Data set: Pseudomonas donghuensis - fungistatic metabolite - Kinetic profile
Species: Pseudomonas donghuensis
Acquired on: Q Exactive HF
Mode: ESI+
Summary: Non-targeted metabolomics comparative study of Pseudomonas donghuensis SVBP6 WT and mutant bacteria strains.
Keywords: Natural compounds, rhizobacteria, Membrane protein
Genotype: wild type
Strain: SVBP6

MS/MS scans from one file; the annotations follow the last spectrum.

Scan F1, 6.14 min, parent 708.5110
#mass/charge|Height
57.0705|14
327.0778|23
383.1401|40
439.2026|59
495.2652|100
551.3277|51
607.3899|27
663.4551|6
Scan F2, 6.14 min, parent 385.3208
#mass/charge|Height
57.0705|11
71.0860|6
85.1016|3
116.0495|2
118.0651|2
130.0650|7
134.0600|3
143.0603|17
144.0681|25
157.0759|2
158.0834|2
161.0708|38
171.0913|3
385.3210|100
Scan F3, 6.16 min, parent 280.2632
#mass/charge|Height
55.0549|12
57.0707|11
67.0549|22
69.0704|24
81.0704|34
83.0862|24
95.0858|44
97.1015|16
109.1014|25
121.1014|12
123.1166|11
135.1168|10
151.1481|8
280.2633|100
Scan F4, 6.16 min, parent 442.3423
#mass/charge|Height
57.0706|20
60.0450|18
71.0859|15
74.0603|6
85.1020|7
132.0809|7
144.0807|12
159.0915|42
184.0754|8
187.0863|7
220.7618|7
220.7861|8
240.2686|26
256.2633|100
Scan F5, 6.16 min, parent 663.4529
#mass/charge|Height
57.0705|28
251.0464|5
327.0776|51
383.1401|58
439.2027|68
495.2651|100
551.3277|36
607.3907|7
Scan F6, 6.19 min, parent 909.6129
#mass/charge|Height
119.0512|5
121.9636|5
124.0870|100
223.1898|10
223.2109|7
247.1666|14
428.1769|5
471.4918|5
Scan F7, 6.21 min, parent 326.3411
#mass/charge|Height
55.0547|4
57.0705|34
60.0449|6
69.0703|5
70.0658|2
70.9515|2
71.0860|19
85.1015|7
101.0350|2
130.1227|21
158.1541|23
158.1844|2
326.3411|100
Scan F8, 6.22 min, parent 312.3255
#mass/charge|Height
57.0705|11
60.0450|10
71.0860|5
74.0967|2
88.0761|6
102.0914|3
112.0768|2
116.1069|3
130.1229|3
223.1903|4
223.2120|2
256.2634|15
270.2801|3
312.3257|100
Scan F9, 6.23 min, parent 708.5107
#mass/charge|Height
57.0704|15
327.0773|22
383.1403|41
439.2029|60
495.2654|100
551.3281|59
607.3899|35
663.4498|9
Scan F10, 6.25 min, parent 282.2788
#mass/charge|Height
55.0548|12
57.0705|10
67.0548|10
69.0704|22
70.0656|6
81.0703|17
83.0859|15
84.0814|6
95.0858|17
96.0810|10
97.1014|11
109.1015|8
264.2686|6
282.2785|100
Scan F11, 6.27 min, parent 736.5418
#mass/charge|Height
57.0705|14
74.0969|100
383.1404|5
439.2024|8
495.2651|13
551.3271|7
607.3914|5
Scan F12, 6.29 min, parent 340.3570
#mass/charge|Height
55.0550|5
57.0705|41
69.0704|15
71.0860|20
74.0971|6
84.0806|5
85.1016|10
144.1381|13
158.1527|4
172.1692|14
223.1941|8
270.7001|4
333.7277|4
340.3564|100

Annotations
F1 (708.5110): Not annotated.
F2 (385.3208): Likely formula C25H40N2O ([M+H]+, ion C25H41N2O+).
Peak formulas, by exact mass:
  m/z 57.0705 C4H9+
  m/z 71.0860 C5H11+
  m/z 85.1016 C6H13+
  m/z 116.0495 C8H6N+
  m/z 118.0651 C8H8N+
  m/z 130.0650 C9H8N+
  m/z 134.0600 C8H8NO+
  m/z 143.0603 C9H7N2+
  m/z 144.0681 C9H8N2+•
  m/z 157.0759 C10H9N2+
  m/z 161.0708 C9H9N2O+
  m/z 171.0913 C11H11N2+
  m/z 385.3210 precursor
F3 (280.2632): Composition C18H34NO+; not identified further. (p = 1.00).
Peak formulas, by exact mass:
  m/z 55.0549 C4H7+
  m/z 57.0707 C4H9+
  m/z 67.0549 C5H7+
  m/z 69.0704 C5H9+
  m/z 81.0704 C6H9+
  m/z 83.0862 C6H11+
  m/z 95.0858 C7H11+
  m/z 97.1015 C7H13+
  m/z 109.1014 C8H13+
  m/z 121.1014 C9H13+
  m/z 123.1166 C9H15+
  m/z 135.1168 C10H15+
  m/z 151.1481 C11H19+
  m/z 280.2633 precursor
F4 (442.3423): Formula C27H43N3O2 ([M+H]+), rings plus double bonds: 8. No structure assigned.
Peak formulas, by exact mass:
  m/z 57.0706 C4H9+
  m/z 60.0450 C2H6NO+
  m/z 71.0859 C5H11+
  m/z 74.0603 C3H8NO+
  m/z 85.1020 C6H13+
  m/z 132.0809 C9H10N+
  m/z 144.0807 C10H10N+
  m/z 159.0915 C10H11N2+
  m/z 184.0754 C12H10NO+
  m/z 187.0863 C11H11N2O+
  m/z 240.2686 C16H34N+
  m/z 256.2633 C16H34NO+
F5 (663.4529): Unknown.
F6 (909.6129): No annotation.
F7 (326.3411): Likely formula C21H43NO ([M+H]+, ion C21H44NO+).
Peak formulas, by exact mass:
  m/z 55.0547 C4H7+
  m/z 57.0705 C4H9+
  m/z 60.0449 C2H6NO+
  m/z 69.0703 C5H9+
  m/z 70.0658 C4H8N+
  m/z 71.0860 C5H11+
  m/z 85.1015 C6H13+
  m/z 130.1227 C7H16NO+
  m/z 158.1541 C9H20NO+
  m/z 326.3411 precursor
F8 (312.3255): Likely formula C20H41NO ([M+H]+, ion C20H42NO+).
Peak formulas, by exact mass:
  m/z 57.0705 C4H9+
  m/z 60.0450 C2H6NO+
  m/z 71.0860 C5H11+
  m/z 74.0967 C4H12N+
  m/z 88.0761 C4H10NO+
  m/z 102.0914 C5H12NO+
  m/z 116.1069 C6H14NO+
  m/z 130.1229 C7H16NO+
  m/z 256.2634 C16H34NO+ (C4H8 lost)
  m/z 270.2801 C17H36NO+ (C3H6 lost)
  m/z 312.3257 precursor
F9 (708.5107): Unknown.
F10 (282.2788): Composition C18H36NO+; not identified further. (p = 1.00).
Peak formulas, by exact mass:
  m/z 55.0548 C4H7+
  m/z 57.0705 C4H9+
  m/z 67.0548 C5H7+
  m/z 69.0704 C5H9+
  m/z 70.0656 C4H8N+
  m/z 81.0703 C6H9+
  m/z 83.0859 C6H11+
  m/z 84.0814 C5H10N+
  m/z 95.0858 C7H11+
  m/z 96.0810 C6H10N+
  m/z 97.1014 C7H13+
  m/z 109.1015 C8H13+
  m/z 264.2686 C18H34N+ (H2O lost)
  m/z 282.2785 precursor
F11 (736.5418): No confident match or formula.
F12 (340.3570): Likely formula C22H45NO ([M+H]+, ion C22H46NO+).
Peak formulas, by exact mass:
  m/z 55.0550 C4H7+
  m/z 57.0705 C4H9+
  m/z 69.0704 C5H9+
  m/z 71.0860 C5H11+
  m/z 74.0971 C4H12N+
  m/z 84.0806 C5H10N+
  m/z 85.1016 C6H13+
  m/z 144.1381 C8H18NO+
  m/z 172.1692 C10H22NO+
  m/z 340.3564 precursor
